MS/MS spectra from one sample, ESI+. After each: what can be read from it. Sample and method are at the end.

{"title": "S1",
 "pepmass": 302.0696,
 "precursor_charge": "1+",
 "ions": [[256.0641,100,"C11H14NO4S+"],[302.0697,41,"C12H16NO6S+ precursor"],[238.0535,11,"C11H12NO3S+"],[284.0590,9,"C12H14NO5S+"],[185.9858,8,"C6H4NO4S+"],[257.0678,7],[200.0015,7,"C7H6NO4S+"],[186.9937,6],[212.0743,4,"C10H14NO2S+"],[210.0586,4,"C10H12NO2S+"]]}
Ion C12H16NO6S+, likely [M+H]+ of C12H15NO6S; structure open. RT = 3.9 min

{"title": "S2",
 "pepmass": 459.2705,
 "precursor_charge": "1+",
 "ions": [[367.2233,100,"C19H31N2O5+"],[231.1231,28,"C11H19O5+"],[368.2267,13],[441.2603,13,"C22H37N2O7+"],[328.1761,12,"C16H26NO6+"],[254.1389,10,"C13H20NO4+"],[208.1335,5,"C12H18NO2+"],[180.1386,5,"C11H18NO+"],[213.1122,5,"C11H17O4+"]]}
Level 4: C22H38N2O8 | [M+H]+. RT = 4.3 min

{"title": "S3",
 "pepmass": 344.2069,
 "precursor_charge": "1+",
 "ions": [[224.1649,100,"C13H22NO2+"],[156.1022,50,"C8H14NO2+"],[344.2074,47,"C17H30NO6+ precursor"],[231.1231,26,"C11H19O5+"],[182.1178,24,"C10H16NO2+"],[228.1234,18,"C11H18NO4+"],[210.1492,17,"C12H20NO2+"],[103.0391,15,"C4H7O3+"],[168.1022,14,"C9H14NO2+"],[256.1547,13,"C13H22NO4+"],[298.1655,12,"C15H24NO5+"],[214.1076,11,"C10H16NO4+"],[270.1704,10,"C14H24NO4+"],[225.1685,8],[186.1128,8,"C9H16NO3+"],[158.0965,7,"C11H12N+"],[111.0805,7,"C7H11O+"],[326.1972,6,"C17H28NO5+"]]}
Ion formula C17H30NO6+; adduct and structure open. RT = 4.0 min

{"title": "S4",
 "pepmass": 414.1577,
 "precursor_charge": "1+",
 "ions": [[120.0809,100,"C8H10N+"],[276.1057,87,"C15H18NO2S+"],[228.1022,71,"C14H14NO2+"],[175.0426,52,"C7H11O3S+"],[396.1480,51,"C19H26NO6S+"],[256.0972,25],[249.0795,24,"C10H17O5S+"],[304.1006,18,"C16H18NO3S+"],[222.1129,15,"C12H16NO3+"],[103.0391,13,"C4H7O3+"],[378.1375,8,"C19H24NO5S+"],[127.0391,8,"C6H7O3+"],[277.1090,8],[397.1514,7],[229.1058,5],[240.1233,5,"C12H18NO4+"],[121.0843,5],[348.1447,4,"C18H22NO6+"]]}
Ion C19H28NO7S+, likely [M+H]+ of C19H27NO7S; structure open. Likely class: Carboxylic acids and derivatives. RT = 3.9 min

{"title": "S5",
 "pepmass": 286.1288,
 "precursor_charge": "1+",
 "ions": [[240.1233,100,"C12H18NO4+"],[222.1128,46,"C12H16NO3+"],[127.0391,26,"C6H7O3+"],[194.1178,25,"C11H16NO2+"],[132.1021,24,"C6H14NO2+"],[156.0657,17,"C7H10NO3+"],[172.0606,11,"C7H10NO4+"],[241.1265,7],[196.1334,7,"C11H18NO2+"],[184.0607,6,"C8H10NO4+"],[178.1228,6,"C11H16NO+"],[166.0501,6,"C8H8NO3+"],[286.1288,6,"C13H20NO6+ precursor"],[154.0501,5,"C7H8NO3+"],[176.1073,5,"C11H14NO+"],[212.0555,4,"C9H10NO5+"],[138.0551,4,"C7H8NO2+"],[110.0602,4,"C6H8NO+"]]}
Ion formula C13H20NO6+; adduct and structure open. Likely class: Carboxylic acids and derivatives. RT = 4.6 min

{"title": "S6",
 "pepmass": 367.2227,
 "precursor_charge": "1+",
 "ions": [[367.2232,100,"C19H31N2O5+ precursor"],[180.1384,30,"C11H18NO+"],[208.1334,24,"C12H18NO2+"],[254.1390,21,"C13H20NO4+"],[226.1441,9,"C12H20NO3+"],[258.1494,7,"C16H20NO2+"],[304.1543,5,"C17H22NO4+"],[321.2175,4,"C18H29N2O3+"],[236.1288,4,"C13H18NO3+"],[210.0508,3],[166.0865,3,"C9H12NO2+"],[111.0806,2,"C7H11O+"],[120.0809,2,"C8H10N+"],[286.1432,2,"C17H20NO3+"],[181.1418,2],[229.1548,2,"C11H21N2O3+"],[322.1649,2,"C17H24NO5+"],[255.1423,2]]}
Ion formula probably C19H31N2O5+. RT = 4.5 min

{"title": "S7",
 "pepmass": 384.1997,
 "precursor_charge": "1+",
 "ions": [[384.1998,100,"C17H31NNaO7+ precursor"],[228.1210,66,"C9H19NNaO4+"],[116.0707,7,"C5H10NO2+"],[271.1156,5,"C11H20NaO6+"],[229.1243,4],[224.0920,4],[253.1547,3]]}
Ion C17H31NNaO7+, likely [M+Na]+ of C17H31NO7; structure open. Likely class: Carboxylic acids and derivatives. This ion alone may not settle the call. RT = 4.3 min

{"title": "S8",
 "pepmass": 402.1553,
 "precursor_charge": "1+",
 "ions": [[402.1560,100,"C16H29NNaO7S+ precursor"],[246.0774,84,"C8H17NNaO4S+"],[210.0763,19,"C10H12NO4+"],[385.1796,8],[272.0953,6,"C12H18NO4S+"],[102.0550,5,"C4H8NO2+"],[228.1212,5,"C9H19NNaO4+"],[166.0866,5,"C9H12NO2+"],[247.0810,4],[357.1451,4],[116.0707,4,"C5H10NO2+"],[175.0427,4,"C7H11O3S+"],[240.1234,3,"C12H18NO4+"]]}
Ion C16H29NNaO7S+, likely [M+Na]+ of C16H29NO7S; structure open. This ion alone may not settle the call. RT = 3.8 min

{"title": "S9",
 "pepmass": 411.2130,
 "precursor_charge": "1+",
 "ions": [[208.1335,100,"C12H18NO2+"],[252.1234,84,"C13H18NO4+"],[367.2234,82,"C19H31N2O5+"],[321.2175,18,"C18H29N2O3+"],[120.0809,14,"C8H10N+"],[368.2268,11],[209.1370,10],[393.2397,9],[253.1267,8],[365.2076,8,"C19H29N2O5+"],[139.0753,6,"C8H11O2+"],[181.1337,5,"C10H17N2O+"],[262.1440,4,"C15H20NO3+"]]}
Ion C20H31N2O7+, likely [M+H]+ of C20H30N2O7; structure open. RT = 4.4 min

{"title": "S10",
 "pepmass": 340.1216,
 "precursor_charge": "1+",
 "ions": [[228.1022,100,"C14H14NO2+"],[276.1057,79,"C15H18NO2S+"],[120.0809,44,"C8H10N+"],[175.0426,32,"C7H11O3S+"],[166.0865,27,"C9H12NO2+"],[256.0971,13,"C15H14NO3+"],[274.1078,9,"C15H16NO4+"],[229.1058,7],[127.0391,6,"C6H7O3+"],[277.1090,6],[304.1007,5,"C16H18NO3S+"],[173.0601,4,"C11H9O2+"]]}
Ion C16H22NO5S+, likely [M+H]+ of C16H21NO5S; structure open. RT = 3.9 min

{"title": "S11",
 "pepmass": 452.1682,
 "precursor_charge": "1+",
 "ions": [[262.1054,100,"C12H17NNaO4+"],[452.1685,66,"C23H27NNaO7+ precursor"],[136.0759,11,"C8H10NO+"],[263.1088,9],[274.1444,7,"C16H20NO3+"],[224.1648,6,"C13H22NO2+"],[120.0808,4,"C8H10N+"],[258.1493,4,"C16H20NO2+"]]}
Ion C23H27NNaO7+, likely [M+Na]+ of C23H27NO7; structure open. Likely class: Carboxylic acids and derivatives. This ion alone may not settle the call. RT = 4.7 min

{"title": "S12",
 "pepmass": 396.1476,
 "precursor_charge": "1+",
 "ions": [[228.1022,100,"C14H14NO2+"],[120.0809,78,"C8H10N+"],[276.1057,73,"C15H18NO2S+"],[175.0426,44,"C7H11O3S+"],[353.2074,39],[396.1479,36,"C19H26NO6S+ precursor"],[252.1235,30,"C13H18NO4+"],[256.0972,29,"C15H14NO3+"],[208.1335,27,"C12H18NO2+"],[314.1028,26,"C17H16NO5+"],[332.1133,20,"C17H18NO6+"],[103.0391,19,"C4H7O3+"],[222.1127,17,"C12H16NO3+"],[166.0865,16,"C9H12NO2+"],[270.1127,16,"C16H16NO3+"],[360.1084,16],[249.0795,14,"C10H17O5S+"],[304.0998,11,"C16H18NO3S+"]]}
Ion formula C19H26NO6S+; adduct and structure open. This ion alone may not settle the call. RT = 3.9 min

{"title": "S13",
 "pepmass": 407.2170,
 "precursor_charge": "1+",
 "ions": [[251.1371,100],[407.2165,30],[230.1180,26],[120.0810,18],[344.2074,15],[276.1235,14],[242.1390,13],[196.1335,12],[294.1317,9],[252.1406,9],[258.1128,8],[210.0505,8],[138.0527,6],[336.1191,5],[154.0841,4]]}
Not annotated. RT = 4.4 min

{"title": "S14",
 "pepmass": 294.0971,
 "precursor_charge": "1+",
 "ions": [[266.1025,100,"C13H16NO5+"],[294.0974,98,"C14H16NO6+ precursor"],[120.0809,77,"C8H10N+"],[216.1022,55,"C13H14NO2+"],[230.1178,54],[180.1021,20,"C10H14NO2+"],[276.1234,16],[244.0970,14],[166.0864,12,"C9H12NO2+"],[267.1058,7],[115.0391,7,"C5H7O3+"],[276.0869,6,"C14H14NO5+"],[234.1126,6],[258.1128,5],[248.1284,5],[121.0649,5,"C8H9O+"],[131.0493,4,"C9H7O+"]]}
Ion C14H16NO6+, likely [M+H]+ of C14H15NO6; structure open. RT = 3.9 min

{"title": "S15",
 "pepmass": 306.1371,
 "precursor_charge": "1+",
 "ions": [[240.1233,100,"C12H18NO4+"],[242.1212,52,"C12H20NO2S+"],[194.1178,37,"C11H16NO2+"],[104.0530,37,"C4H10NS+"],[150.0585,33,"C5H12NO2S+"],[120.0809,24,"C8H10N+"],[133.0319,17,"C5H9O2S+"],[288.1264,13,"C13H22NO4S+"],[270.1162,8,"C13H20NO3S+"],[222.1127,8,"C12H16NO3+"],[103.0391,7,"C4H7O3+"],[241.1269,6],[243.1246,5],[175.0425,5,"C7H11O3S+"],[182.1176,5,"C10H16NO2+"],[113.0598,5,"C6H9O2+"],[157.0861,5,"C8H13O3+"],[158.1178,5,"C8H16NO2+"]]}
Ion C13H24NO5S+, likely [M+H]+ of C13H23NO5S; structure open. Likely class: Carboxylic acids and derivatives. RT = 4.0 min.
Chance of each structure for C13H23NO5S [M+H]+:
- 8% CSCCC(NC(=O)CCCCCCC(=O)O)C(=O)O (in silico)
- 4% CSCCC(NC(=O)C(CC(=O)O)CC(C)C)C(=O)O (in silico)
- 4% CSCCC(NC(=O)CC(CC(C)C)C(=O)O)C(=O)O (in silico)
- 84% something else

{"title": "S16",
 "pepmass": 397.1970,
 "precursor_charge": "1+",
 "ions": [[353.2074,100,"C18H29N2O5+"],[252.1233,92,"C13H18NO4+"],[208.1334,88,"C12H18NO2+"],[120.0809,57,"C8H10N+"],[238.1076,36,"C12H16NO4+"],[194.1177,34,"C11H16NO2+"],[175.0425,21],[362.1633,21],[307.2020,20,"C17H27N2O3+"],[354.2109,14],[379.2229,12],[351.1921,11,"C18H27N2O5+"],[352.1187,10],[397.1967,9,"C19H29N2O7+ precursor"],[166.0863,9,"C9H12NO2+"],[276.1059,8],[228.1022,8],[177.0547,8,"C10H9O3+"]]}
Ion C19H29N2O7+, likely [M+H]+ of C19H28N2O7; structure open. RT = 3.9 min

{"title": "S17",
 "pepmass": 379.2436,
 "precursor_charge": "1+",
 "ions": [[344.2073,100,"C17H30NO6+"],[224.1648,30],[231.1231,17,"C11H19O5+"],[258.1493,16],[270.1704,13,"C14H24NO4+"],[120.0809,11,"C8H10N+"],[186.1127,10,"C9H16NO3+"],[345.2108,10],[214.1076,10],[242.1753,9,"C13H24NO3+"],[168.1022,8,"C9H14NO2+"],[156.1022,6,"C8H14NO2+"],[326.1968,6,"C17H28NO5+"],[304.1549,5]]}
Ion formula C17H35N2O7+; adduct and structure open. RT = 4.4 min

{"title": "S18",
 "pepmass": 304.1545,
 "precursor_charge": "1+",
 "ions": [[258.1493,100,"C16H20NO2+"],[120.0809,12,"C8H10N+"],[259.1526,11],[286.1443,6,"C17H20NO3+"],[240.1234,5,"C12H18NO4+"],[230.1544,4,"C15H20NO+"]]}
Ion formula C17H22NO4+; adduct and structure open. RT = 4.4 min

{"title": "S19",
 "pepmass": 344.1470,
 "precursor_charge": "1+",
 "ions": [[344.1474,100,"C17H23NNaO5+ precursor"],[188.0685,60,"C9H11NNaO2+"],[224.1648,23,"C13H22NO2+"],[197.0787,19,"C8H14NaO4+"],[156.1022,14,"C8H14NO2+"],[103.0391,7,"C4H7O3+"],[130.0653,7,"C9H8N+"],[231.1228,6,"C11H19O5+"],[297.1815,5],[189.0716,5],[326.1967,4],[123.0806,4,"C8H11O+"],[279.1709,3],[118.0864,3,"C5H12NO2+"],[142.0629,3,"C8H9NNa+"],[179.0681,3,"C8H12NaO3+"],[298.1450,2]]}
Ion C17H23NNaO5+, likely [M+Na]+ of C17H23NO5; structure open. Likely class: Carboxylic acids and derivatives. This ion alone may not settle the call. RT = 4.4 min

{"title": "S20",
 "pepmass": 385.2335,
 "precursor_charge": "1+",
 "ions": [[367.2233,100,"C19H31N2O5+"],[254.1391,57,"C13H20NO4+"],[226.1441,25,"C12H20NO3+"],[368.2267,14],[180.1386,9,"C11H18NO+"],[208.1335,9,"C12H18NO2+"],[255.1425,5],[229.1551,5,"C11H21N2O3+"]]}
Ion C19H33N2O6+, likely [M+H]+ of C19H32N2O6; structure open. RT = 4.5 min

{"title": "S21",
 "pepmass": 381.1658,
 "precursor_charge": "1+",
 "ions": [[318.1340,100,"C17H20NO5+"],[300.1234,98,"C17H18NO4+"],[182.0814,76,"C9H12NO3+"],[364.1395,71,"C18H22NO7+"],[165.0549,66,"C9H9O3+"],[256.1335,58,"C16H18NO2+"],[136.0759,29,"C8H10NO+"],[272.1284,18,"C16H18NO3+"],[107.0493,17,"C7H7O+"],[301.1268,14],[141.0183,14,"C6H5O4+"],[319.1374,13],[228.1386,12,"C15H18NO+"],[155.0704,12,"C8H11O3+"],[274.1440,11,"C16H20NO3+"],[365.1429,11],[254.1179,8,"C16H16NO2+"],[258.0976,8,"C11H16NO6+"]]}
Ion C18H25N2O7+, likely [M+NH4]+ of C18H21NO7; structure open. Likely class: Carboxylic acids and derivatives. RT = 4.4 min

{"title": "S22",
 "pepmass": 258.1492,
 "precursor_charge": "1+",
 "ions": [[258.1492,100,"C16H20NO2+ precursor"],[120.0810,47,"C8H10N+"],[240.1384,13,"C16H18NO+"],[230.1542,12,"C15H20NO+"],[241.0431,9],[111.0806,8,"C7H11O+"],[230.0815,6],[146.0603,6,"C9H8NO+"],[241.1428,5],[113.0597,4,"C6H9O2+"],[223.1332,4],[195.1382,3],[212.1435,2,"C15H18N+"],[240.0652,2],[212.1287,2],[123.0807,2,"C8H11O+"]]}
Ion formula C16H20NO2+; adduct and structure open. RT = 4.5 min

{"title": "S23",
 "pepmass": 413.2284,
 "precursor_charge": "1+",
 "ions": [[378.1916,100,"C20H28NO6+"],[258.1492,47],[120.0809,45,"C8H10N+"],[286.1441,20,"C17H20NO3+"],[231.1230,19,"C11H19O5+"],[379.1950,17],[304.1547,13,"C17H22NO4+"],[360.1808,9,"C20H26NO5+"],[222.1127,7,"C12H16NO3+"],[276.1600,5,"C16H22NO3+"],[259.1526,5],[103.0390,5,"C4H7O3+"]]}
Ion formula C20H33N2O7+; adduct and structure open. This ion alone may not settle the call. RT = 4.2 min

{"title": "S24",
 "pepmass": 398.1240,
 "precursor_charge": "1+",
 "ions": [[120.0809,100,"C8H10N+"],[107.0493,68,"C7H7O+"],[334.1078,66,"C20H16NO4+"],[166.0865,65,"C9H12NO2+"],[352.1186,54,"C20H18NO5+"],[288.1022,48,"C19H14NO2+"],[290.1177,42,"C19H16NO2+"],[165.0548,42,"C9H9O3+"],[187.0390,33,"C11H7O3+"],[136.0758,32,"C8H10NO+"],[184.0759,28,"C12H10NO+"],[306.1127,28,"C19H16NO3+"],[262.1232,24,"C18H16NO+"],[320.1503,23],[182.0815,22,"C9H12NO3+"],[246.0764,22,"C13H12NO4+"],[145.0651,19,"C10H9O+"],[228.0659,17,"C13H10NO3+"]]}
Ion formula C21H20NO7+; adduct and structure open. Likely class: Carboxylic acids and derivatives. RT = 4.4 min

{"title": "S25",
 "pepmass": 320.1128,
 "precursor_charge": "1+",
 "ions": [[120.0809,100,"C8H10N+"],[166.0865,84,"C9H12NO2+"],[274.1077,83,"C15H16NO4+"],[127.0391,60,"C6H7O3+"],[212.1072,42,"C14H14NO+"],[228.1022,39,"C14H14NO2+"],[210.0916,37,"C14H12NO+"],[256.0970,36,"C15H14NO3+"],[111.0442,17,"C6H7O2+"],[210.0766,15,"C10H12NO4+"],[304.0852,14],[184.1123,14,"C13H14N+"],[230.1178,13,"C14H16NO2+"],[246.1127,12,"C14H16NO3+"],[258.0798,11],[275.1111,10],[150.0585,10],[119.0731,9]]}
Ion formula C16H18NO6+; adduct and structure open. Likely class: Carboxylic acids and derivatives. RT = 3.9 min

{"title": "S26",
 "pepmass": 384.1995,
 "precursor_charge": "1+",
 "ions": [[384.1997,100,"C17H31NNaO7+ precursor"],[228.1210,68,"C9H19NNaO4+"],[254.1390,9,"C13H20NO4+"],[367.2230,4],[311.0808,3],[229.1247,3]]}
Ion C17H31NNaO7+, likely [M+Na]+ of C17H31NO7; structure open. This ion alone may not settle the call. RT = 3.8 min

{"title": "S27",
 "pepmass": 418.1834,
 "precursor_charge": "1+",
 "ions": [[418.1841,100,"C20H29NNaO7+ precursor"],[262.1053,84,"C12H17NNaO4+"],[254.1391,19,"C13H20NO4+"],[258.1491,14,"C16H20NO2+"],[102.0551,13,"C4H8NO2+"],[326.1601,8,"C16H24NO6+"],[148.0606,7,"C5H10NO4+"],[242.1755,7,"C13H24NO3+"],[224.1649,7,"C13H22NO2+"],[304.1545,6,"C17H22NO4+"],[263.1083,6],[271.1155,5,"C11H20NaO6+"],[116.0708,5,"C5H10NO2+"],[286.1442,4,"C17H20NO3+"],[280.1551,4,"C15H22NO4+"],[270.1701,4,"C14H24NO4+"]]}
Ion C20H29NNaO7+, likely [M+Na]+ of C20H29NO7; structure open. Likely class: Carboxylic acids and derivatives. This ion alone may not settle the call. RT = 4.3 min

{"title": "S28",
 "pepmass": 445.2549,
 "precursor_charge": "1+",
 "ions": [[353.2076,100,"C18H29N2O5+"],[231.1230,31,"C11H19O5+"],[427.2442,14,"C21H35N2O7+"],[354.2110,14],[328.1761,13,"C16H26NO6+"],[254.1392,7,"C13H20NO4+"],[120.0810,6,"C8H10N+"],[208.1335,6,"C12H18NO2+"],[180.1387,5,"C11H18NO+"],[213.1124,4,"C11H17O4+"]]}
Formula only (level 4): C21H36N2O8, [M+H]+. RT = 3.9 min

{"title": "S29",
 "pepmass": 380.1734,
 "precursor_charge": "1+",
 "ions": [[362.1636,100,"C16H28NO6S+"],[104.0530,73,"C4H10NS+"],[242.1212,47,"C12H20NO2S+"],[194.1178,36,"C11H16NO2+"],[296.1496,31,"C15H22NO5+"],[231.1230,26,"C11H19O5+"],[344.1531,26,"C16H26NO5S+"],[240.1233,24,"C12H18NO4+"],[103.0391,19,"C4H7O3+"],[314.1601,18,"C15H24NO6+"],[206.0847,13,"C8H16NO3S+"],[189.0582,13,"C8H13O3S+"],[363.1675,11],[168.1021,11,"C9H14NO2+"],[214.1075,10,"C10H16NO4+"],[216.1023,9,"C13H14NO2+"],[262.1076,8,"C14H16NO4+"],[344.2073,8]]}
Ion C16H30NO7S+, likely [M+H]+ of C16H29NO7S; structure open. RT = 3.8 min

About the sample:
Source: Novosphingobium sp. CF614
Mass spectrometer: Q Exactive
Study design: Bacterial isolates from Populus trees were each grown in R2A medium, and their culture supernatants were profiled by LC-MS/MS. The study surveys the metabolite output of 153 isolates, with culture medium blanks as controls.
Preparation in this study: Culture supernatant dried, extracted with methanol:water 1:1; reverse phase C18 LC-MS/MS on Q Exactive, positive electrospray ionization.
Material: culture supernatant
Method: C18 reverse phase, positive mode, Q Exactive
Medium: R2A
Extract: methanol-water (1:1)
Strain: Novosphingobium sp. CF614
Dataset: Populus trees 153 microbial isolates
